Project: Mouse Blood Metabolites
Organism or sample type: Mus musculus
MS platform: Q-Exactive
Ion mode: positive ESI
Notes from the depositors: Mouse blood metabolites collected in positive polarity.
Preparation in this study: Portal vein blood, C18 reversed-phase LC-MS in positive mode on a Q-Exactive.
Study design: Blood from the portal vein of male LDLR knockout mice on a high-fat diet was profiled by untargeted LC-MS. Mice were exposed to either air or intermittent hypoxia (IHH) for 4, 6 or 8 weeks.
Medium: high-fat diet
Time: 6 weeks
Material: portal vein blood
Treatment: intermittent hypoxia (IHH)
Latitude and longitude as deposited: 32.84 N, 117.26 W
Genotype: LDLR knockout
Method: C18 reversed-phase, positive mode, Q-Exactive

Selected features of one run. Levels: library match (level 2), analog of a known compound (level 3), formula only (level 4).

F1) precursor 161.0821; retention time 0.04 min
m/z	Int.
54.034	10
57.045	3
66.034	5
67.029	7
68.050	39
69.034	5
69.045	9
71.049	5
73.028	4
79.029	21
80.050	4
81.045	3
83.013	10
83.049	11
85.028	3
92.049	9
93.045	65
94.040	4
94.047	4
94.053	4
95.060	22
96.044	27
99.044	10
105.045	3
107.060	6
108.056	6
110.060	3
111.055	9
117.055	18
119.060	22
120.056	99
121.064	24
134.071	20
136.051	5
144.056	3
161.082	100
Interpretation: Composition C8H9N4+; not identified further. Confidence 1.00.
Annotated peaks: 161.082 C8H9N4+ (precursor) | 134.071 C7H8N3+ (HCN lost) | 121.064 C6H7N3+• | 120.056 C6H6N3+ (C2H3N lost) | 119.060 C7H7N2+ (CH2N2 lost) | 108.056 C5H6N3+ (C3H3N lost) | 107.060 C6H7N2+ (C2H2N2 lost) | 95.060 C5H7N2+ (C3H2N2 lost) | 94.040 C4H4N3+ (C4H5N lost) | 93.045 C5H5N2+ (C3H4N2 lost) | 92.049 C6H6N+ (C2H3N3 lost) | 80.050 C5H6N+ (C3H3N3 lost) | 79.029 C4H3N2+ (C4H6N2 lost) | 69.045 C3H5N2+ (C5H4N2 lost) | 68.050 C4H6N+ (C4H3N3 lost) | 67.029 C3H3N2+ (C5H6N2 lost) | 66.034 C4H4N+ (C4H5N3 lost) | 54.034 C3H4N+ (C5H5N3 lost)

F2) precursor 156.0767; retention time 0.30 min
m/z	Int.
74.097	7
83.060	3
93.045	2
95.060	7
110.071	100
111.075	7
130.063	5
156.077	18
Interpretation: [M+H]+ of C6H9N3O2: histidine, NC(Cc1c[nH]cn1)C(=O)O. Class: Carboxylic acids and derivatives. Confidence 0.91.
Candidates for C6H9N3O2 [M+H]+, with the chance of each: histidine, NC(Cc1c[nH]cn1)C(=O)O, p=91% | not listed, p=9%
Annotated peaks: 156.077 C6H10N3O2+ (precursor) | 110.071 C5H8N3+ histidine immonium | 95.060 C5H7N2+ (CH3NO2 lost)

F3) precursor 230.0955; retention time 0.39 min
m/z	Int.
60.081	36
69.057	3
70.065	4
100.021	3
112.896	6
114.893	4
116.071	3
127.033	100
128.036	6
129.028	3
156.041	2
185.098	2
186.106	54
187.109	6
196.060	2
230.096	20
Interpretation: Level 2: Ergothioneine | C9H16N3O2S | [M]+ | C[N+](C)(C)C(Cc1c[nH]c(=S)[nH]1)C(=O)O. Class: Carboxylic acids and derivatives.
Annotated peaks: 230.096 C9H16N3O2S+ (precursor) | 186.106 C8H16N3S+ (CO2 lost) | 127.033 C5H7N2S+ (C4H9NO2 lost) | 60.081 C3H10N+ protonated trimethylamine

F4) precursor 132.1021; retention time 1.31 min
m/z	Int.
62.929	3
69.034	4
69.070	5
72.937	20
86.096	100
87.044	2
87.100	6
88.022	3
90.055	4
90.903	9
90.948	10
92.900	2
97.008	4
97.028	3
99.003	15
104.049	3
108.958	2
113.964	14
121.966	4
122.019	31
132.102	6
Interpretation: Ion C6H14NO2+, likely [M+H]+ of C6H13NO2; structure open. Class: Carboxylic acids and derivatives. Confidence 0.96.
Candidates for C6H13NO2 [M+H]+, with the chance of each: Leucine, CC(C)CC(N)C(=O)O, p=28% | Isoleucine, CCC(C)C(N)C(=O)O, p=12% | Norleucine, CCCCC(N)C(=O)O, p=5% | not listed, p=55%
Annotated peaks: 132.102 C6H14NO2+ (precursor) | 86.096 C5H12N+ (CH2O2 lost) | 69.070 C5H9+ (CH5NO2 lost)

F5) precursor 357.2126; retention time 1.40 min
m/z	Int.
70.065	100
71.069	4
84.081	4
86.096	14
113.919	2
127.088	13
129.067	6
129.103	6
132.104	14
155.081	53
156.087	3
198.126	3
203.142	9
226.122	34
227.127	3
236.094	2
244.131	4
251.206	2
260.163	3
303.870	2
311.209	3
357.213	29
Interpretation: Ion C16H29N4O5+, likely [M+H]+ of C16H28N4O5; structure open. Class: Polypeptides. Confidence 0.98.
Candidates for C16H28N4O5 [M+H]+, with the chance of each: CC(C)CC(NC(=O)C(C)NC(=O)CNC(=O)C1CCCN1)C(=O)O (in silico), p=12% | CCC(C)C(NC(=O)C(C)NC(=O)CNC(=O)C1CCCN1)C(=O)O (in silico), p=6% | not listed, p=82%
Annotated peaks: 357.213 C16H29N4O5+ (precursor) | 226.122 C15H16NO+ (CH13N3O4 lost) | 203.142 C14H19O+ (C2H10N4O4 lost) | 155.081 C7H11N2O2+ | 129.103 C6H13N2O+ | 129.067 C5H9N2O2+ | 86.096 C5H12N+ | 70.065 C4H8N+

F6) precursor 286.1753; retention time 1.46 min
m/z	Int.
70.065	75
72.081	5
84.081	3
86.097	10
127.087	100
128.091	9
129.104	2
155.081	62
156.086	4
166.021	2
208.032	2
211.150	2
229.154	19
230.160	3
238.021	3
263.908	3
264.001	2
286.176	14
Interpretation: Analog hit: diprotin A | CCC(C)C(N)C(=O)N1CCCC1C(=O)NC(C(=O)O)C(C)CC | [M+H]+ | delta -56.0626 | -C4H8. So [M+H]+ of C13H23N3O4. The scaffold is a hypothesis.
Annotated peaks: 286.176 C13H24N3O4+ (precursor) | 229.154 C11H21N2O3+ (C2H3NO lost) | 155.081 C7H11N2O2+ (C6H13NO2 lost) | 127.087 C6H11N2O+ (C7H13NO3 lost) | 86.097 C5H12N+ | 84.081 C5H10N+ | 72.081 C4H10N+ | 70.065 C4H8N+

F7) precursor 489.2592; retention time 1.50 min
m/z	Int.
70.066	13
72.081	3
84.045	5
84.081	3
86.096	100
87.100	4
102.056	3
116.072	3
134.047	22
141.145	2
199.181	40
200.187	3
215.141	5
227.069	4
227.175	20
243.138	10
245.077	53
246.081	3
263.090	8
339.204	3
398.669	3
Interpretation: Composition C21H37N4O9+; not identified further. Confidence 0.99.
Annotated peaks: 245.077 C9H13N2O6+ | 243.138 C16H19O2+ | 227.175 C12H23N2O2+ | 199.181 C11H23N2O+ | 134.047 C7H6N2O+• | 86.096 C5H12N+ | 84.045 C4H6NO+ | 70.066 C4H8N+

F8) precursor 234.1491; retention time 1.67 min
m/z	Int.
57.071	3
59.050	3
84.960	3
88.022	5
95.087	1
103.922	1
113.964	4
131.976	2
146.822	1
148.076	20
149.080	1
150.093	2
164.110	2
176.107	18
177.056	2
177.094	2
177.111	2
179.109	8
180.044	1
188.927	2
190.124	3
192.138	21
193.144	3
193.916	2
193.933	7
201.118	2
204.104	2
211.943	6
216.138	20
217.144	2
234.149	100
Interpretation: Composition C14H20NO2+; not identified further. Confidence 0.98.
Annotated peaks: 234.149 C14H20NO2+ (precursor) | 216.138 C14H18NO+ (H2O lost) | 192.138 C12H18NO+ (C2H2O lost) | 176.107 C11H14NO+ (C3H6O lost) | 148.076 C9H10NO+ (C5H10O lost) | 95.087 C7H11+ (C7H9NO2 lost) | 59.050 C3H7O+ (C11H13NO lost) | 57.071 C4H9+ (C10H11NO2 lost)

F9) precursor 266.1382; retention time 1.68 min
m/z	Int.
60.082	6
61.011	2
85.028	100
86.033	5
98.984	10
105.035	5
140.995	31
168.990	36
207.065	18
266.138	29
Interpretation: Composition C14H20NO4+; not identified further. Confidence 1.00.
Annotated peaks: 266.138 C14H20NO4+ (precursor) | 207.065 C11H11O4+ (C3H9N lost) | 105.035 C7H5O+ (C7H15NO3 lost) | 85.028 C4H5O2+ (C10H15NO2 lost) | 60.082 C3H10N+

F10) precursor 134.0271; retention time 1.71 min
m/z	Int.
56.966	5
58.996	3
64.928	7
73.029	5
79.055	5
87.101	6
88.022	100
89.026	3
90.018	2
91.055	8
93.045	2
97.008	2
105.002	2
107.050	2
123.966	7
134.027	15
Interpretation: Composition C4H8NO2S+; not identified further. Possibly formed in the source. Confidence 0.91.
Annotated peaks: 134.027 C4H8NO2S+ (precursor) | 88.022 C3H6NS+ (CH2O2 lost) | 73.029 C3H5O2+ (CH3NS lost)

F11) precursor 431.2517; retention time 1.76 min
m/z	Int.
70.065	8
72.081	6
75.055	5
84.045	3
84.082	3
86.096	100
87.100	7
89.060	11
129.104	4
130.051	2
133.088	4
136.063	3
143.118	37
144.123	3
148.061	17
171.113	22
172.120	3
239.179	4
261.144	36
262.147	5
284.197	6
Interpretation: Ion C19H35N4O7+, likely [M+H]+ of C19H34N4O7; structure open. Confidence 0.98.
Candidates for C19H34N4O7 [M+H]+, with the chance of each: CCC(C)C(NC(=O)CN)C(=O)NC(C(=O)NC(CCC(=O)O)C(=O)O)C(C)CC (in silico), p=8% | CCC(C)C(NC(=O)CN)C(=O)NC(CC(C)C)C(=O)NC(CCC(=O)O)C(=O)O (in silico), p=4% | CC(C)CC(N)C(=O)NCC(=O)NC(CC(C)C)C(=O)NC(CCC(=O)O)C(=O)O, p=4% | not listed, p=84%
Annotated peaks: 284.197 C14H26N3O3+ (C5H9NO4 lost) | 261.144 C11H21N2O5+ (C8H14N2O2 lost) | 171.113 C8H15N2O2+ | 148.061 C5H10NO4+ | 143.118 C7H15N2O+ | 89.060 C4H9O2+ | 86.096 C5H12N+ | 75.055 C2H7N2O+ | 72.081 C4H10N+ | 70.065 C4H8N+

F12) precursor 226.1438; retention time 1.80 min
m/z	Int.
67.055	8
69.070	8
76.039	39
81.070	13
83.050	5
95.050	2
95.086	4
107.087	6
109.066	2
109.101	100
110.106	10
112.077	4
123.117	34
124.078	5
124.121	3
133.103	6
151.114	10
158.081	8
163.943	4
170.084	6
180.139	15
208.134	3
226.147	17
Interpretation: Composition C12H20NO3+; not identified further. Class: Carboxylic acids and derivatives. Confidence 1.00.
Annotated peaks: 180.139 C11H18NO+ (CH2O2 lost) | 158.081 C7H12NO3+ (C5H8 lost) | 123.117 C9H15+ (C3H5NO3 lost) | 112.077 C6H10NO+ (C6H10O2 lost) | 109.101 C8H13+ (C4H7NO3 lost) | 107.087 C8H11+ (C4H9NO3 lost) | 83.050 C5H7O+ (C7H13NO2 lost) | 81.070 C6H9+ (C6H11NO3 lost) | 76.039 C2H6NO2+ (C10H14O lost) | 69.070 C5H9+ (C7H11NO3 lost) | 67.055 C5H7+ (C7H13NO3 lost)
